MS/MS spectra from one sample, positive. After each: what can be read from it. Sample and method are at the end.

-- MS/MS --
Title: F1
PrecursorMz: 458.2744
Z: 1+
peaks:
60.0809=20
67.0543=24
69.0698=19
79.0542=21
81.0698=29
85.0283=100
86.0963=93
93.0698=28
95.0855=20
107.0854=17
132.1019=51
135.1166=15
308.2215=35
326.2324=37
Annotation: The ion is C23H40NO8+. Confidence 0.98. It comes off at 5.4 min.
Peaks: 60.0809: C3H10N+; 67.0543: C5H7+; 69.0698: C5H9+; 79.0542: C6H7+; 81.0698: C6H9+; 85.0283: C4H5O2+; 86.0963: C5H12N+; 93.0698: C7H9+; 95.0855: C7H11+; 107.0854: C8H11+; 132.1019: C6H14NO2+; 135.1166: C10H15+; 308.2215: C18H30NO3+; 326.2324: C18H32NO4+

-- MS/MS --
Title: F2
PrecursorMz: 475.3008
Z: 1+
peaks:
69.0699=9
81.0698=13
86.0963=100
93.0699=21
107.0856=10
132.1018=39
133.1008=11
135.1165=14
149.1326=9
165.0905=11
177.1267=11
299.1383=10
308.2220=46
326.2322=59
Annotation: C23H43N2O8+; most likely C23H39NO8 as [M+NH4]+. No structure assigned. Confidence 0.92. It comes off at 5.4 min.
Peaks: 69.0699: C5H9+; 81.0698: C6H9+; 86.0963: C5H12N+; 93.0699: C7H9+; 107.0856: C8H11+; 132.1018: C6H14NO2+; 133.1008: C10H13+; 135.1165: C10H15+; 149.1326: C11H17+; 165.0905: C10H13O2+; 177.1267: C12H17O+; 308.2220: C18H30NO3+; 326.2322: C18H32NO4+
Possible structures for C23H39NO8 [M+NH4]+ (probability): CCC=CCC1C(CC(=O)NC(C(=O)O)C(C)CC)CCC1OC1OCC(O)C(O)C1O (in silico) 10%; something else 90%

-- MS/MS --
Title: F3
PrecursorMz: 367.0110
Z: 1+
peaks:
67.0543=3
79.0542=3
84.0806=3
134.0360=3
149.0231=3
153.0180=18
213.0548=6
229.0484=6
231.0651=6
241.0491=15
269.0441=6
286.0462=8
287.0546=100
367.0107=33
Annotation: C15H11O9S+; most likely C15H10O9S as [M+H]+. No structure assigned. Confidence 0.97. It comes off at 5.0 min.
Peaks: 153.0180: C7H5O4+; 213.0548: C13H9O3+; 229.0484: C13H9O4+; 231.0651: C13H11O4+; 241.0491: C14H9O4+; 269.0441: C15H9O5+ loss of H2O4S; 287.0546: C15H11O6+ loss of SO3; 367.0107: C15H11O9S+ precursor
Possible structures for C15H10O9S [M+H]+ (probability): O=c1c(-c2ccc(O)c(OS(=O)(=O)O)c2)coc2cc(O)cc(O)c12 (in silico) 8%; O=c1c(-c2ccc(OS(=O)(=O)O)c(O)c2)coc2cc(O)cc(O)c12 (in silico) 7%; something else 85%

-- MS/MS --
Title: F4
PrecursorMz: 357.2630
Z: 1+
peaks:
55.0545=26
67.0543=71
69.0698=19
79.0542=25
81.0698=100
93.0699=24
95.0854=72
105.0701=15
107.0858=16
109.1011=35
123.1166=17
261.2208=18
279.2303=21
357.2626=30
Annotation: The ion is C20H37O5+. Confidence 1.00. It comes off at 5.5 min.
Peaks: 55.0545: C4H7+; 67.0543: C5H7+; 69.0698: C5H9+; 79.0542: C6H7+; 81.0698: C6H9+; 93.0699: C7H9+; 95.0854: C7H11+; 105.0701: C8H9+; 107.0858: C8H11+; 109.1011: C8H13+; 123.1166: C9H15+; 261.2208: C18H29O+ loss of C2H8O4; 357.2626: C20H37O5+ precursor

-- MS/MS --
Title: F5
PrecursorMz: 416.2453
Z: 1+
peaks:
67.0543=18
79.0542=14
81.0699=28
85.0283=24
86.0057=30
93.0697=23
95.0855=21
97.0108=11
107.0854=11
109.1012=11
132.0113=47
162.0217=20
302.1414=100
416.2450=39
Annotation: Tentative composition C21H38NO5S+. This ion alone may not settle the call. Confidence 0.87. It comes off at 5.5 min.
Peaks: 67.0543: C5H7+; 79.0542: C6H7+; 81.0699: C6H9+; 85.0283: C4H5O2+; 86.0057: C3H4NS+; 93.0697: C7H9+; 95.0855: C7H11+; 97.0108: C5H5S+; 107.0854: C8H11+; 109.1012: C8H13+; 132.0113: C4H6NO2S+; 162.0217: C5H8NO3S+; 302.1414: C14H24NO4S+; 416.2450: C21H38NO5S+ precursor

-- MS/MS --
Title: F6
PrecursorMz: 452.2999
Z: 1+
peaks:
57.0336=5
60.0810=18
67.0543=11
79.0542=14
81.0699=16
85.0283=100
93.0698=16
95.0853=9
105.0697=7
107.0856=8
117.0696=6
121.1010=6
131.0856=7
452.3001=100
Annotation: Level 3: CAR 18:4;O2 | C25H41NO6 | [M+H]+. The places of the oxygens and of any double bond are not determined. It comes off at 5.7 min.
Peaks: 57.0336: C3H5O+; 60.0810: C3H10N+; 67.0543: C5H7+; 79.0542: C6H7+; 81.0699: C6H9+; 85.0283: C4H5O2+; 93.0698: C7H9+; 95.0853: C7H11+; 105.0697: C8H9+; 107.0856: C8H11+; 117.0696: C9H9+; 121.1010: C9H13+; 131.0856: C10H11+; 452.3001: C25H42NO6+ precursor

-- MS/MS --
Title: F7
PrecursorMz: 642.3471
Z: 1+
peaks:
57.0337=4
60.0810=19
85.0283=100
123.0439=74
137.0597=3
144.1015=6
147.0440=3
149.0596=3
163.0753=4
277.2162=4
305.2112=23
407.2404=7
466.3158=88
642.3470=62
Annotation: C32H52NO12+; most likely C32H51NO12 as [M+H]+. No structure assigned. Class: Fatty Acyls. Confidence 0.96. It comes off at 5.2 min.
Peaks: 60.0810: C3H10N+; 85.0283: C4H5O2+; 123.0439: C7H7O2+; 144.1015: C7H14NO2+; 305.2112: C19H29O3+; 466.3158: C26H44NO6+; 642.3470: C32H52NO12+ precursor
Possible structures for C32H51NO12 [M+H]+ (probability): C[N+](C)(C)CC(CC(=O)[O-])OC(=O)CCCCCCCCCCCCc1cc(O)cc(OC2OC(C(=O)O)C(O)C(O)C2O)c1 (in silico) 20%; something else 80%

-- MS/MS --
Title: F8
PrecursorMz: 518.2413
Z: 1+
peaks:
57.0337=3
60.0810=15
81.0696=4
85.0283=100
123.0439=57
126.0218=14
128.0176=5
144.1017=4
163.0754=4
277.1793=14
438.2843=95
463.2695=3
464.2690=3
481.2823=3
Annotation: C24H40NO9S+; most likely C24H39NO9S as [M+H]+. No structure assigned. Confidence 0.91. It comes off at 5.3 min.
Peaks: 60.0810: C3H10N+; 85.0283: C4H5O2+; 123.0439: C7H7O2+; 126.0218: C2H8NO3S+; 144.1017: C7H14NO2+; 163.0754: C10H11O2+; 277.1793: C17H25O3+; 438.2843: C24H40NO6+ loss of SO3
Possible structures for C24H39NO9S [M+H]+ (probability): C[N+](C)(C)CC(CC(=O)[O-])OC(=O)CCCCCCCCCCc1cc(O)cc(OS(=O)(=O)O)c1 (in silico) 16%; something else 84%

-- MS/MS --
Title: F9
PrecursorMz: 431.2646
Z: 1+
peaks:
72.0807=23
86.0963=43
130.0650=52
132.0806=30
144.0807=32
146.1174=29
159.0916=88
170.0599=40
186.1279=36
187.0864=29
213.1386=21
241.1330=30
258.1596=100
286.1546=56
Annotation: C23H35N4O4+; most likely C23H34N4O4 as [M+H]+. No structure assigned. Confidence 0.99. It comes off at 5.1 min.
Peaks: 72.0807: C4H10N+; 86.0963: C5H12N+; 130.0650: C9H8N+; 132.0806: C9H10N+; 144.0807: C10H10N+; 146.1174: C7H16NO2+; 159.0916: C10H11N2+; 170.0599: C11H8NO+; 186.1279: C13H16N+; 187.0864: C11H11N2O+; 213.1386: C14H17N2+; 241.1330: C15H17N2O+; 258.1596: C15H20N3O+; 286.1546: C16H20N3O2+
Possible structures for C23H34N4O4 [M+H]+ (probability): COC(=O)C(CC(C)C)NC(=O)C(NC(=O)C(N)Cc1c[nH]c2ccccc12)C(C)C (in silico) 12%; CCC(C)C(NC(=O)C(NC(=O)C(N)Cc1c[nH]c2ccccc12)C(C)C)C(=O)OC (in silico) 5%; something else 83%

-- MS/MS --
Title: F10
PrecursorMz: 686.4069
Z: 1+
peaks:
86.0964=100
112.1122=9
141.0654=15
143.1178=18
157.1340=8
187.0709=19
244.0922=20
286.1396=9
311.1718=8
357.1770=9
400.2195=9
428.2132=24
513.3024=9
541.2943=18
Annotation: C31H56N7O10+; most likely C31H55N7O10 as [M+H]+. No structure assigned. Confidence 0.93. It comes off at 5.1 min.
Peaks: 86.0964: C5H12N+; 112.1122: C7H14N+; 141.0654: C6H9N2O2+; 143.1178: C7H15N2O+; 157.1340: C8H17N2O+; 187.0709: C7H11N2O4+; 244.0922: C9H14N3O5+; 286.1396: C12H20N3O5+; 311.1718: C14H23N4O4+; 357.1770: C15H25N4O6+; 400.2195: C17H30N5O6+; 428.2132: C18H30N5O7+; 513.3024: C23H41N6O7+

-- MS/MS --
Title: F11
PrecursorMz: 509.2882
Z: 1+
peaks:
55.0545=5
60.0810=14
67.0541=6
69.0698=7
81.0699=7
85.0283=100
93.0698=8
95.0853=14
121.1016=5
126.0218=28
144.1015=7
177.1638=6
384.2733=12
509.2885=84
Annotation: C23H45N2O8S+; most likely C23H44N2O8S as [M+H]+. No structure assigned. Confidence 0.98. It comes off at 4.9 min.
Peaks: 55.0545: C4H7+; 60.0810: C3H10N+; 67.0541: C5H7+; 69.0698: C5H9+; 81.0699: C6H9+; 85.0283: C4H5O2+; 93.0698: C7H9+; 95.0853: C7H11+; 121.1016: C9H13+; 126.0218: C2H8NO3S+; 144.1015: C7H14NO2+; 177.1638: C13H21+; 384.2733: C21H38NO5+; 509.2885: C23H45N2O8S+ precursor
Possible structures for C23H44N2O8S [M+H]+ (probability): C[N+](C)(C)CC(CC(=O)[O-])OC(=O)CCCCCCCCCCCCC(=O)NCCS(=O)(=O)O (in silico) 22%; something else 78%

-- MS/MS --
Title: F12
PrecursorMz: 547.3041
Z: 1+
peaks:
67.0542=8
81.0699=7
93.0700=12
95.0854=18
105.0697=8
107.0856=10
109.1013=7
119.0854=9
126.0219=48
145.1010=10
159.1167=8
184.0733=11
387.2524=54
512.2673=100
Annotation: The ion is C26H47N2O8S+. This ion alone may not settle the call. Confidence 0.93. It comes off at 5.4 min.
Peaks: 67.0542: C5H7+; 81.0699: C6H9+; 93.0700: C7H9+; 95.0854: C7H11+; 105.0697: C8H9+; 107.0856: C8H11+; 109.1013: C8H13+; 119.0854: C9H11+; 126.0219: C2H8NO3S+; 145.1010: C11H13+; 159.1167: C12H15+; 184.0733: C9H12O4+•; 387.2524: C24H35O4+; 512.2673: C26H42NO7S+ loss of H2O + NH3

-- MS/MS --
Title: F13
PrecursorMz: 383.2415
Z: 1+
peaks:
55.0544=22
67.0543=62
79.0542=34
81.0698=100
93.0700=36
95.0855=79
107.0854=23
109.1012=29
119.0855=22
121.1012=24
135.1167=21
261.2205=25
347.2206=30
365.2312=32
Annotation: The ion is C21H35O6+. Confidence 0.99. It comes off at 5.6 min.
Peaks: 55.0544: C4H7+; 67.0543: C5H7+; 79.0542: C6H7+; 81.0698: C6H9+; 93.0700: C7H9+; 95.0855: C7H11+; 107.0854: C8H11+; 109.1012: C8H13+; 119.0855: C9H11+; 121.1012: C9H13+; 135.1167: C10H15+; 261.2205: C18H29O+; 347.2206: C21H31O4+ loss of 2 H2O; 365.2312: C21H33O5+ loss of H2O

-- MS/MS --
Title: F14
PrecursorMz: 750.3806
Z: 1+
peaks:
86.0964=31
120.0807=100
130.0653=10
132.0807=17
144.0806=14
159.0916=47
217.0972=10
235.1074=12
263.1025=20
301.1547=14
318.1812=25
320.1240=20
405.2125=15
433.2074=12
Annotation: C38H52N7O9+; most likely C38H51N7O9 as [M+H]+. No structure assigned. Class: Polypeptides. Confidence 0.94. It comes off at 5.0 min.
Peaks: 86.0964: C5H12N+; 120.0807: C8H10N+; 130.0653: C9H8N+; 132.0807: C9H10N+; 144.0806: C10H10N+; 159.0916: C10H11N2+; 217.0972: C12H13N2O2+; 235.1074: C12H15N2O3+; 263.1025: C13H15N2O4+; 301.1547: C17H21N2O3+; 318.1812: C17H24N3O3+; 433.2074: C21H29N4O6+

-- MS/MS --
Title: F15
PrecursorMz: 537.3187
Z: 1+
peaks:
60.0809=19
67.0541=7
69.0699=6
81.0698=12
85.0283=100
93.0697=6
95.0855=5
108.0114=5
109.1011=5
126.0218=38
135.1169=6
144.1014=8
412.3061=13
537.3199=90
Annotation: C25H49N2O8S+; most likely C25H48N2O8S as [M+H]+. No structure assigned. Class: Fatty Acyls. Confidence 0.97. It comes off at 5.4 min.
Peaks: 60.0809: C3H10N+; 67.0541: C5H7+; 69.0699: C5H9+; 81.0698: C6H9+; 85.0283: C4H5O2+; 93.0697: C7H9+; 95.0855: C7H11+; 108.0114: C2H6NO2S+; 109.1011: C8H13+; 126.0218: C2H8NO3S+; 135.1169: C10H15+; 144.1014: C7H14NO2+; 412.3061: C23H42NO5+; 537.3199: C25H49N2O8S+ precursor
Possible structures for C25H48N2O8S [M+H]+ (probability): C[N+](C)(C)CC(CC(=O)[O-])OC(=O)CCCCCCCCCCCCCCC(=O)NCCS(=O)(=O)O (in silico) 21%; something else 79%

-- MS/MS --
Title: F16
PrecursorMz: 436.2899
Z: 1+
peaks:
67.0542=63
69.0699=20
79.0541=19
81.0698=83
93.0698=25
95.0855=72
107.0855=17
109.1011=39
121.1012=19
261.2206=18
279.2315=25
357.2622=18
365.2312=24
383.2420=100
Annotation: C21H42NO8+; most likely C21H38O8 as [M+NH4]+. No structure assigned. Confidence 0.92. It comes off at 5.5 min.
Peaks: 67.0542: C5H7+; 69.0699: C5H9+; 79.0541: C6H7+; 81.0698: C6H9+; 93.0698: C7H9+; 95.0855: C7H11+; 107.0855: C8H11+; 109.1011: C8H13+; 121.1012: C9H13+; 261.2206: C18H29O+; 279.2315: C18H31O2+; 357.2622: C20H37O5+ loss of CH5NO3; 365.2312: C21H33O5+ loss of H9NO3; 383.2420: C21H35O6+ loss of 2 H2O + NH3

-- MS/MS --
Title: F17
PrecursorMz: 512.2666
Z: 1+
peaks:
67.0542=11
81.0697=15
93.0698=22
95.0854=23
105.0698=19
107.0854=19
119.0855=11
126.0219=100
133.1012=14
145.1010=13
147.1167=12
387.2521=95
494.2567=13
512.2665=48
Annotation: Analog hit: taurohyocholic acid | CC(CCC(=O)NCCS(=O)(=O)O)C1CCC2C3C(O)C(O)C4CC(O)CCC4(C)C3CCC12C | [M+H-2H2O]+ | delta +31.9898 | +O2. (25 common, 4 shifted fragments) Ion formula C26H42NO7S+. The link is tentative. Possibly an in-source product of F12. It comes off at 5.4 min.
Peaks: 81.0697: C6H9+; 93.0698: C7H9+; 95.0854: C7H11+; 105.0698: C8H9+; 107.0854: C8H11+; 119.0855: C9H11+; 126.0219: C2H8NO3S+; 133.1012: C10H13+; 145.1010: C11H13+; 147.1167: C11H15+; 387.2521: C24H35O4+; 494.2567: C26H40NO6S+ loss of H2O; 512.2665: C26H42NO7S+ precursor

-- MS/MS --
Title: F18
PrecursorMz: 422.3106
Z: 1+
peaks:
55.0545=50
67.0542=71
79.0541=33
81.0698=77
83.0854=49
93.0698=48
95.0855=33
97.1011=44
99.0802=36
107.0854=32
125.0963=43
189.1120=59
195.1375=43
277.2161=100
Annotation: The ion is C21H44NO7+. Confidence 0.97. It comes off at 5.5 min.
Peaks: 55.0545: C4H7+; 67.0542: C5H7+; 79.0541: C6H7+; 81.0698: C6H9+; 83.0854: C6H11+; 93.0698: C7H9+; 95.0855: C7H11+; 97.1011: C7H13+; 99.0802: C6H11O+; 107.0854: C8H11+; 125.0963: C8H13O+; 189.1120: C9H17O4+; 195.1375: C12H19O2+; 277.2161: C18H29O2+

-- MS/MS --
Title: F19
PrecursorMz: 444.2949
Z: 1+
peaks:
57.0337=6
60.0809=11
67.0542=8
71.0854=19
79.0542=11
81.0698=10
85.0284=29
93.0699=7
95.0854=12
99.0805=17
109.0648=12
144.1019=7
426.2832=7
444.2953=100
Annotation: C23H42NO7+; most likely C23H41NO7 as [M+H]+. No structure assigned. Confidence 0.81. It comes off at 5.0 min.
Peaks: 57.0337: C3H5O+; 60.0809: C3H10N+; 67.0542: C5H7+; 71.0854: C5H11+; 79.0542: C6H7+; 81.0698: C6H9+; 85.0284: C4H5O2+; 93.0699: C7H9+; 95.0854: C7H11+; 99.0805: C6H11O+; 109.0648: C7H9O+; 144.1019: C7H14NO2+; 426.2832: C23H40NO6+ loss of H2O; 444.2953: C23H42NO7+ precursor

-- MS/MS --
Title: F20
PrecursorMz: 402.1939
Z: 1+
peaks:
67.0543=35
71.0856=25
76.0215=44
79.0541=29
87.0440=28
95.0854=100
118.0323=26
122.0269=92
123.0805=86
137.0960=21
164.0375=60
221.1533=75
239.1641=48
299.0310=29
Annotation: The ion is C19H32NO6S+. Confidence 0.94. It comes off at 5.7 min.
Peaks: 67.0543: C5H7+; 71.0856: C5H11+; 76.0215: C2H6NS+; 79.0541: C6H7+; 87.0440: C4H7O2+; 95.0854: C7H11+; 118.0323: C4H8NOS+; 122.0269: C3H8NO2S+; 123.0805: C8H11O+; 137.0960: C9H13O+; 164.0375: C5H10NO3S+; 221.1533: C14H21O2+; 239.1641: C14H23O3+

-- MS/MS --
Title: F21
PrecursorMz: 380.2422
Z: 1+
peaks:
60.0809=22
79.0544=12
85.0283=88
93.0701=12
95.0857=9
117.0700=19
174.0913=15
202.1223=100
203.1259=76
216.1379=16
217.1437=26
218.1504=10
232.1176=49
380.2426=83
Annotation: Fragments are those of a acylcarnitine. Mass fits CAR 14:4;O, C21H33NO5, as [M+H]+. It comes off at 5.5 min.
Peaks: 60.0809: C3H10N+; 79.0544: C6H7+; 85.0283: C4H5O2+; 93.0701: C7H9+; 95.0857: C7H11+; 117.0700: C9H9+; 174.0913: C11H12NO+; 202.1223: C13H16NO+; 216.1379: C14H18NO+; 217.1437: C11H21O4+; 232.1176: C10H18NO5+; 380.2426: C21H34NO5+ precursor

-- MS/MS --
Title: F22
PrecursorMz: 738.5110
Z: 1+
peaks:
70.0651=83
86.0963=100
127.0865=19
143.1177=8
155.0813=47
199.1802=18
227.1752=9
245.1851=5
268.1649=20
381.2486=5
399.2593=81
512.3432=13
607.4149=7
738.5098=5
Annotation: C37H68N7O8+; most likely C37H67N7O8 as [M+H]+. No structure assigned. Confidence 0.99. It comes off at 5.2 min.
Peaks: 70.0651: C4H8N+; 86.0963: C5H12N+; 127.0865: C6H11N2O+; 143.1177: C7H15N2O+; 155.0813: C7H11N2O2+; 199.1802: C11H23N2O+; 227.1752: C12H23N2O2+; 245.1851: C12H25N2O3+; 268.1649: C13H22N3O3+; 399.2593: C19H35N4O5+; 512.3432: C25H46N5O6+; 607.4149: C31H55N6O6+; 738.5098: C37H68N7O8+ precursor

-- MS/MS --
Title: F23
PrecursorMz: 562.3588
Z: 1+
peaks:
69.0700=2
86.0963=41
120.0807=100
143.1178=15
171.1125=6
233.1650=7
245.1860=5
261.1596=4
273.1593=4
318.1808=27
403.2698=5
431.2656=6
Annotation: C29H48N5O6+; most likely C29H47N5O6 as [M+H]+. No structure assigned. Confidence 0.99. It comes off at 5.1 min.
Peaks: 86.0963: C5H12N+; 120.0807: C8H10N+; 143.1178: C7H15N2O+; 171.1125: C8H15N2O2+; 233.1650: C14H21N2O+; 245.1860: C12H25N2O3+; 261.1596: C15H21N2O2+; 318.1808: C17H24N3O3+; 403.2698: C22H35N4O3+; 431.2656: C23H35N4O4+

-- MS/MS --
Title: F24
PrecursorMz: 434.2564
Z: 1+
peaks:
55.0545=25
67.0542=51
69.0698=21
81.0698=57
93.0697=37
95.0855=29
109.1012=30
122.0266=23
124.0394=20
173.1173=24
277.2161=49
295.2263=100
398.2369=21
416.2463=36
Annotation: C21H40NO6S+; most likely C21H39NO6S as [M+H]+. No structure assigned. Confidence 0.76. It comes off at 5.5 min.
Peaks: 55.0545: C4H7+; 67.0542: C5H7+; 69.0698: C5H9+; 81.0698: C6H9+; 93.0697: C7H9+; 95.0855: C7H11+; 109.1012: C8H13+; 122.0266: C3H8NO2S+; 124.0394: C6H6NO2+; 173.1173: C9H17O3+; 277.2161: C18H29O2+; 295.2263: C18H31O3+; 398.2369: C21H36NO4S+ loss of 2 H2O; 416.2463: C21H38NO5S+ loss of H2O

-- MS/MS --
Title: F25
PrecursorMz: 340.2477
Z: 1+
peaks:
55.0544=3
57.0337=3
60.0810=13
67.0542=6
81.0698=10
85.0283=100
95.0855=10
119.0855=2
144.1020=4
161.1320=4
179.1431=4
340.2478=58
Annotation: CAR 12:2, C19H33NO4, [M+H]+; acylcarnitine by its class-specific fragments. Double-bond position and branching are not determined. It comes off at 5.6 min.
Peaks: 60.0810: C3H10N+; 67.0542: C5H7+; 81.0698: C6H9+; 85.0283: C4H5O2+; 95.0855: C7H11+; 161.1320: C12H17+; 340.2478: C19H34NO4+ precursor

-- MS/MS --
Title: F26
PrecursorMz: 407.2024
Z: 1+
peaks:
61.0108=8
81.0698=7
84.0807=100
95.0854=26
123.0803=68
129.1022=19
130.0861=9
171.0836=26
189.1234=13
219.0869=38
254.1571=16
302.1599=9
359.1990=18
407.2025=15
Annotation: C18H35N2O4S2+; most likely C18H34N2O4S2 as [M+H]+. No structure assigned. Confidence 0.93. It comes off at 5.4 min.
Peaks: 61.0108: C2H5S+; 81.0698: C6H9+; 84.0807: C5H10N+; 95.0854: C7H11+; 123.0803: C8H11O+; 129.1022: C6H13N2O+; 130.0861: C6H12NO2+; 171.0836: C9H15OS+; 189.1234: C8H17N2O3+; 219.0869: C10H19OS2+; 254.1571: C14H24NOS+; 302.1599: C15H28NOS2+; 359.1990: C17H31N2O4S+ loss of CH4S; 407.2025: C18H35N2O4S2+ precursor
Possible structures for C18H34N2O4S2 [M+H]+ (probability): CSCCC(CCCCC(=O)NCCCCC(NC(C)=O)C(=O)O)SC (in silico) 12%; something else 88%

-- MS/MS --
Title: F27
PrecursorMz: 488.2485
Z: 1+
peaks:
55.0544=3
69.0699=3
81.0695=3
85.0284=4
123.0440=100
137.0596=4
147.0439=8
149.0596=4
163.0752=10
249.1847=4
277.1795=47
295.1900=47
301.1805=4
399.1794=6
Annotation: C23H38NO10+; most likely C23H34O10 as [M+NH4]+. No structure assigned. Confidence 1.00. It comes off at 5.4 min.
Peaks: 85.0284: C4H5O2+; 123.0440: C7H7O2+; 137.0596: C8H9O2+; 147.0439: C9H7O2+; 163.0752: C10H11O2+; 249.1847: C16H25O2+; 277.1795: C17H25O3+; 295.1900: C17H27O4+; 399.1794: C23H27O6+ loss of H11NO4
Possible structures for C23H34O10 [M+NH4]+ (probability): O=C(O)CCCCCCCCCCc1cc(O)cc(OC2OC(C(=O)O)C(O)C(O)C2O)c1 (in silico) 11%; something else 89%

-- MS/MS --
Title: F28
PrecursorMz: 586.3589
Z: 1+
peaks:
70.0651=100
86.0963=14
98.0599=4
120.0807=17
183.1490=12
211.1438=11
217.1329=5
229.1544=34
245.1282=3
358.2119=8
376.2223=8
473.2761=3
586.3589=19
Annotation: C31H48N5O6+; most likely C31H47N5O6 as [M+H]+. No structure assigned. Confidence 0.99. It comes off at 4.9 min.
Peaks: 70.0651: C4H8N+; 86.0963: C5H12N+; 120.0807: C8H10N+; 183.1490: C10H19N2O+; 211.1438: C11H19N2O2+; 217.1329: C13H17N2O+; 229.1544: C11H21N2O3+; 358.2119: C20H28N3O3+; 376.2223: C20H30N3O4+; 586.3589: C31H48N5O6+ precursor

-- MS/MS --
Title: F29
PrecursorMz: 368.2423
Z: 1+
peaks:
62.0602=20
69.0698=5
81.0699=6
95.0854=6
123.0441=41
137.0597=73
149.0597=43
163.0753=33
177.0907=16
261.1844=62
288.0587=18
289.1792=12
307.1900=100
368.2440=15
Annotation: Tentative composition C20H34NO5+. Confidence 0.59. It comes off at 5.0 min.
Peaks: 62.0602: C2H8NO+; 69.0698: C5H9+; 81.0699: C6H9+; 95.0854: C7H11+; 123.0441: C7H7O2+; 137.0597: C8H9O2+; 149.0597: C9H9O2+; 163.0753: C10H11O2+; 177.0907: C11H13O2+; 261.1844: C17H25O2+; 289.1792: C18H25O3+ loss of C2H9NO2; 307.1900: C18H27O4+ loss of C2H7NO; 368.2440: C20H34NO5+ precursor

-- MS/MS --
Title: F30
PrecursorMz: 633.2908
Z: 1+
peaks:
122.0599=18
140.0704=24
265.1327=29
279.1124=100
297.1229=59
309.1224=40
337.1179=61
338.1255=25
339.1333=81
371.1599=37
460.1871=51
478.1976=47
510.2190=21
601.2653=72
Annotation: C34H41N4O8+; most likely C34H40N4O8 as [M+H]+. No structure assigned. Class: Tetrapyrroles and derivatives. Confidence 0.95. It comes off at 5.1 min.
Peaks: 122.0599: C7H8NO+; 140.0704: C7H10NO2+; 265.1327: C17H17N2O+; 279.1124: C17H15N2O2+; 297.1229: C17H17N2O3+; 309.1224: C18H17N2O3+; 337.1179: C19H17N2O4+; 338.1255: C19H18N2O4+•; 339.1333: C19H19N2O4+; 371.1599: C20H23N2O5+; 460.1871: C26H26N3O5+; 478.1976: C26H28N3O6+; 601.2653: C33H37N4O7+ loss of CH4O
Possible structures for C34H40N4O8 [M+H]+ (probability): C=CC1=C(C)C(Cc2[nH]c(C3c4[nH]c(CC5NC(=O)C(C)=C5CCO)c(C)c4C(=O)C3C(=O)OC)c(CCC(=O)O)c2C)NC1=O 45%; COC(=O)C1C(=O)c2c([nH]c(Cc3[nH]c(C=O)c(C)c3CCO)c2C)C1c1[nH]c(CC2NC(=O)C(C)=C2C)c(C)c1CCC(=O)O (in silico) 3%; something else 52%

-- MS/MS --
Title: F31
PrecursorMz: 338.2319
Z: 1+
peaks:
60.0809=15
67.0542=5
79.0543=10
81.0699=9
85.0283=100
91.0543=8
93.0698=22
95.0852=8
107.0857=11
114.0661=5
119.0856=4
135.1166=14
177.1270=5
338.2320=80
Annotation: The ion is C19H32NO4+. Confidence 1.00. It comes off at 5.4 min.
Peaks: 60.0809: C3H10N+; 67.0542: C5H7+; 79.0543: C6H7+; 81.0699: C6H9+; 85.0283: C4H5O2+; 91.0543: C7H7+; 93.0698: C7H9+; 95.0852: C7H11+; 107.0857: C8H11+; 119.0856: C9H11+; 135.1166: C10H15+; 177.1270: C12H17O+; 338.2320: C19H32NO4+ precursor

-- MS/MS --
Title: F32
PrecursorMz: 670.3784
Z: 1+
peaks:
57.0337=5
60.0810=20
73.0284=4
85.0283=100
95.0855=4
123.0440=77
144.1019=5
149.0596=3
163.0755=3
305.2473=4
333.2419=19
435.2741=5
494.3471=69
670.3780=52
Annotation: C34H56NO12+; most likely C34H55NO12 as [M+H]+. No structure assigned. Confidence 0.92. It comes off at 5.6 min.
Peaks: 57.0337: C3H5O+; 60.0810: C3H10N+; 73.0284: C3H5O2+; 85.0283: C4H5O2+; 123.0440: C7H7O2+; 144.1019: C7H14NO2+; 333.2419: C21H33O3+; 435.2741: C25H39O6+; 494.3471: C28H48NO6+; 670.3780: C34H56NO12+ precursor
Possible structures for C34H55NO12 [M+H]+ (probability): C[N+](C)(C)CC(CC(=O)[O-])OC(=O)CCCCCCCCCCCCCCc1cc(O)cc(OC2OC(C(=O)O)C(O)C(O)C2O)c1 (in silico) 22%; something else 78%

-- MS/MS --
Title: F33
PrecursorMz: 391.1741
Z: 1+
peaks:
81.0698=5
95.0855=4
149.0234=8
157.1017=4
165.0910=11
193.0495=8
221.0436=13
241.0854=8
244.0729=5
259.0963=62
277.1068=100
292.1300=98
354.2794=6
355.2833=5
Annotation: C21H27O7+; most likely C21H26O7 as [M+H]+. No structure assigned. Confidence 0.80. It comes off at 5.7 min.
Peaks: 81.0698: C6H9+; 95.0855: C7H11+; 149.0234: C8H5O3+; 157.1017: C12H13+; 165.0910: C10H13O2+; 193.0495: C10H9O4+; 221.0436: C11H9O5+; 241.0854: C15H13O3+; 259.0963: C15H15O4+; 277.1068: C15H17O5+; 292.1300: C16H20O5+•

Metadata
Sample origin: Mus musculus
MS platform: Q Exactive
Study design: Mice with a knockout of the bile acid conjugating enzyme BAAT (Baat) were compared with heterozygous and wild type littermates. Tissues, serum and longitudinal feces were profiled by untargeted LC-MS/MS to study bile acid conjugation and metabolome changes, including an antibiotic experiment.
Extract: 70% methanol
Material: cecum
Project: BAAT knockout mouse metabolome
